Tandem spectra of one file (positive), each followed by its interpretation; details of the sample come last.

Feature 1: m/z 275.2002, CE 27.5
Big peaks, >40%: [91.0546 [C7H7+], 93.0702 [C7H9+], 105.0702 [C8H9+], 107.0855 [C8H11+], 119.0856 [C9H11+], 131.0855 [C10H11+], 133.1012 [C10H13+], 159.1165 [C12H15+], 173.1322 [C13H17+], 275.2000 [precursor]]
Annotation?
Ion formula C18H27O2+; adduct and structure open. Likely class: Fatty Acyls.

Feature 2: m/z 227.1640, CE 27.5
Big peaks, >40%: [95.0858 [C7H11+], 107.0858 [C8H11+], 121.1012 [C9H13+], 133.1007 [C10H13+ (C3H10O3 lost)], 149.0960 [C10H13O+ (C3H10O2 lost)], 191.1423 [C13H19O+ (2 H2O lost)]]
Mid-size peaks, 10-40%: [69.0706 [C5H9+], 81.0705 [C6H9+], 93.0701 [C7H9+], 105.0701 [C8H9+]]
Which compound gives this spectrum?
Likely formula C13H22O3 ([M+H]+, ion C13H23O3+).

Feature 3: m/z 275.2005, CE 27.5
Big peaks, >40%: [55.0551 [C4H7+], 81.0705 [C6H9+], 91.0547 [C7H7+], 105.0702 [C8H9+], 119.0857 [C9H11+], 133.1013 [C10H13+], 275.2003 [precursor]]
Mid-size peaks, 10-40%: [67.0552 [C5H7+], 79.0548 [C6H7+], 95.0859 [C7H11+]]
Identity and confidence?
Ion formula C18H27O2+; adduct and structure open. Likely class: Fatty Acyls.

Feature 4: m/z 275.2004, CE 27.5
Big peaks, >40%: [191.1427 [C13H19O+ (C5H8O lost)], 275.1997 [precursor]]
Mid-size peaks, 10-40%: [69.0705 [C5H9+], 93.0702 [C7H9+], 105.0700 [C8H9+], 111.0806 [C7H11O+], 119.0857 [C9H11+], 123.0807 [C8H11O+], 133.1015 [C10H13+], 135.0803 [C9H11O+]]
What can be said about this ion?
Ion formula C18H27O2+; adduct and structure open.
Structure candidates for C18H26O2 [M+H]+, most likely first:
- CC(=O)C=CC=C(C)C=CC12OC1(C)CCCC2(C)C (0.36)
- CC(=O)CCC=C(C)C=CC1=C(C)C(=O)CCC1(C)C (0.17)
- CC(=O)CCC=C(C)C=CC1C(C)=CC(=O)CC1(C)C (0.04)
- CC(=O)C=CC1(C)C(C)CCC2(C)C(C)=CC(=O)CC21 (0.04)
- not listed (0.39)

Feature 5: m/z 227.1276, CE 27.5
Big peaks, >40%: [79.0547 [C6H7+], 81.0704 [C6H9+], 93.0702 [C7H9+], 95.0858 [C7H11+], 107.0857 [C8H11+], 135.1167 [C10H15+ (C2H4O4 lost)], 145.1011 [C11H13+ (CH6O4 lost)], 163.1115 [C11H15O+ (CH2O2 + H2O lost)], 227.1274 [precursor]]
Mid-size peaks, 10-40%: [67.0549 [C5H7+]]
Identity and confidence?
Likely formula C12H18O4 ([M+H]+, ion C12H19O4+).

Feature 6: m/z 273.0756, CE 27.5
Big peaks, >40%: [95.0494 [C6H7O+], 107.0494 [C7H7O+], 119.0492 [C8H7O+], 123.0441 [C7H7O2+]]
Mid-size peaks, 10-40%: [91.0546 [C7H7+], 133.0647 [C9H9O+], 147.0439 [C9H7O2+], 149.0231 [C8H5O3+], 151.0388 [C8H7O3+]]
Small peaks, <10%: [215.0716]
Which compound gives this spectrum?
Likely formula C15H12O5 ([M+H]+, ion C15H13O5+).
Structure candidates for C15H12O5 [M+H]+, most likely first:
- BIDD:ER0071, O=C1c2c(O)cc(O)cc2OCC1c1ccc(O)cc1 (0.36)
- not listed (0.64)

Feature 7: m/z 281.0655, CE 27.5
Big peaks, >40%: [137.0233 [C7H5O3+]]
Mid-size peaks, 10-40%: [81.0340 [C5H5O+]]
Small peaks, <10%: [53.0394 [C4H5+], 69.0342, 97.0287 [C5H5O2+], 109.0286 [C6H5O2+], 111.0443 [C6H7O2+], 127.0390 [C6H7O3+], 155.0335 [C7H7O4+], 281.0652 [precursor]]
Identity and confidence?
Ion formula C13H13O7+; adduct and structure open.

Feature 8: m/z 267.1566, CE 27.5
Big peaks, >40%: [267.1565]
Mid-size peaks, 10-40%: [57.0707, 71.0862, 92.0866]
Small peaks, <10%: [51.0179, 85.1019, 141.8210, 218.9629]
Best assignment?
No confident match or formula.

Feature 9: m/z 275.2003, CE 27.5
Big peaks, >40%: [79.0547 [C6H7+], 91.0546 [C7H7+], 93.0702 [C7H9+], 105.0702 [C8H9+], 119.0856 [C9H11+], 133.1011 [C10H13+], 275.2002 [precursor]]
Mid-size peaks, 10-40%: [67.0549 [C5H7+], 81.0704 [C6H9+], 107.0858 [C8H11+]]
Best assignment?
Ion formula C18H27O2+; adduct and structure open. Likely class: Fatty Acyls.

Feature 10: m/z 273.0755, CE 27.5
Big peaks, >40%: [95.0495 [C6H7O+], 107.0494 [C7H7O+], 119.0492 [C8H7O+], 123.0441 [C7H7O2+]]
Mid-size peaks, 10-40%: [91.0547 [C7H7+], 133.0647 [C9H9O+], 147.0438 [C9H7O2+], 149.0229 [C8H5O3+], 151.0390 [C8H7O3+], 215.0704 [C13H11O3+ (C2H2O2 lost)]]
What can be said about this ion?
Likely formula C15H12O5 ([M+H]+, ion C15H13O5+).
Structure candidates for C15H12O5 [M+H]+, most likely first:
- BIDD:ER0071, O=C1c2c(O)cc(O)cc2OCC1c1ccc(O)cc1 (0.36)
- not listed (0.64)

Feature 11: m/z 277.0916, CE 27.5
Big peaks, >40%: [69.0342 [C4H5O+], 97.0288 [C5H5O2+], 115.0391 [C5H7O3+]]
Mid-size peaks, 10-40%: [85.0290 [C4H5O2+]]
Small peaks, <10%: [53.0029, 57.0342, 61.0291, 81.0341, 127.0388, 142.0861]
Best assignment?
Likely formula C11H16O8 ([M+H]+, ion C11H17O8+).
Structure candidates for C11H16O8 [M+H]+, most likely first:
- Ranunculin, O=C1C=CC(COC2OC(CO)C(O)C(O)C2O)O1 (0.44)
- Siphonoside, O=C1C=C(COC2OC(CO)C(O)C(O)C2O)CO1 (0.06)
- O=C1C=CC(OC2OC(CO)C(O)C(O)C2O)CO1 (0.06)
- CC1=CC(OC2OC(CO)C(O)C(O)C2O)OC1=O (in silico) (0.05)
- not listed (0.39)

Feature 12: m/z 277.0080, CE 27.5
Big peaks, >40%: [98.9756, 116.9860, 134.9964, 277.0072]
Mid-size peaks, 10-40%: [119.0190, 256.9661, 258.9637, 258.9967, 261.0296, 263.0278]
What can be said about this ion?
No annotation.

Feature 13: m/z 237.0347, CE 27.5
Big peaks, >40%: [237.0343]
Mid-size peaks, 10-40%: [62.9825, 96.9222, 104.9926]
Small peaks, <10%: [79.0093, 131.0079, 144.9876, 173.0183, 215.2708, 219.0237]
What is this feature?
No confident match or formula.

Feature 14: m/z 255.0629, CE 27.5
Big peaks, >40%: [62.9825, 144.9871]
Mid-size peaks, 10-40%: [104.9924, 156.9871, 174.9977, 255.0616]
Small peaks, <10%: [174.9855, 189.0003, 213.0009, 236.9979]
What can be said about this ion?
Unknown.

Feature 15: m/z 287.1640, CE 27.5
Big peaks, >40%: [151.0752 [C9H11O2+]]
Mid-size peaks, 10-40%: [72.0815, 90.0918, 95.0860 [C7H11+], 123.0807 [C8H11O+], 135.0804 [C9H11O+], 214.0991 [C14H14O2+•], 229.1218 [C15H17O2+ (C3H6O lost)], 231.1010 [C14H15O3+ (C4H8 lost)], 287.1646 [precursor]]
What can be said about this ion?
Ion formula C18H23O3+; adduct and structure open. Likely class: Benzopyrans.

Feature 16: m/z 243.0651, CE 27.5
Big peaks, >40%: [91.0546 [C7H7+], 141.0698 [C11H9+], 169.0646 [C12H9O+ (C2H2O3 lost)], 197.0595 [C13H9O2+ (CH2O2 lost)]]
Mid-size peaks, 10-40%: [92.0579, 115.0543 [C9H7+], 173.0597 [C11H9O2+ (C3H2O2 lost)], 215.0701 [C13H11O3+ (CO lost)], 225.0544 [C14H9O3+ (H2O lost)], 243.0646 [precursor]]
Which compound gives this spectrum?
Likely formula C14H10O4 ([M+H]+, ion C14H11O4+).
Structure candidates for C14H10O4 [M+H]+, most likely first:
- piceatannolquinone, O=C1C=CC(C=Cc2cc(O)cc(O)c2)=CC1=O (0.12)
- Moracin M, Oc1cc(O)cc(-c2cc3ccc(O)cc3o2)c1 (0.05)
- 4,5-dihydroxy-1,2-dihydroanthracene-9,10-dione, O=C1C2=C(C(=O)c3c(O)cccc31)C(O)=CCC2 (0.03)
- not listed (0.80)

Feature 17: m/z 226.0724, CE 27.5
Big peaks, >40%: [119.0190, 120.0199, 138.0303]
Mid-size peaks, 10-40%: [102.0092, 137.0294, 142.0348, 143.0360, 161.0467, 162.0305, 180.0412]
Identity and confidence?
No annotation.

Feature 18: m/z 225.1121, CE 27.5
Big peaks, >40%: [107.0495 [C7H7O+]]
Mid-size peaks, 10-40%: [57.0707 [C4H9+], 67.0549 [C5H7+], 79.0548 [C6H7+], 91.0547 [C7H7+], 105.0338 [C7H5O+], 105.0702 [C8H9+], 117.0698 [C9H9+], 119.0856 [C9H11+], 161.0958 [C11H13O+ (CH2O2 + H2O lost)]]
What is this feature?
Likely formula C12H16O4 ([M+H]+, ion C12H17O4+).

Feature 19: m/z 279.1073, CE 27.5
Big peaks, >40%: [69.0342 [C4H5O+], 99.0444 [C5H7O2+], 103.0392 [C4H7O3+], 117.0547 [C5H9O3+]]
Mid-size peaks, 10-40%: [71.0497 [C4H7O+], 81.0340 [C5H5O+], 85.0289 [C4H5O2+], 127.0389 [C6H7O3+], 149.0232 [C8H5O3+], 159.0650 [C7H11O4+]]
What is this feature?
Ion formula C11H19O8+; adduct and structure open.

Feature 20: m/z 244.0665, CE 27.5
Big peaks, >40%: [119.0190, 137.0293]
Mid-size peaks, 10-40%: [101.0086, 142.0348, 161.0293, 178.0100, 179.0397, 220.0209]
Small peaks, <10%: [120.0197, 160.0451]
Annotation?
No confident match or formula.

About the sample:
Source given for the study: Alsophila spinulosa
Acquired on: Q Exactive
Project: Reference metabolome of Alsophila spinulosa, several tissues, redundant spectra removed
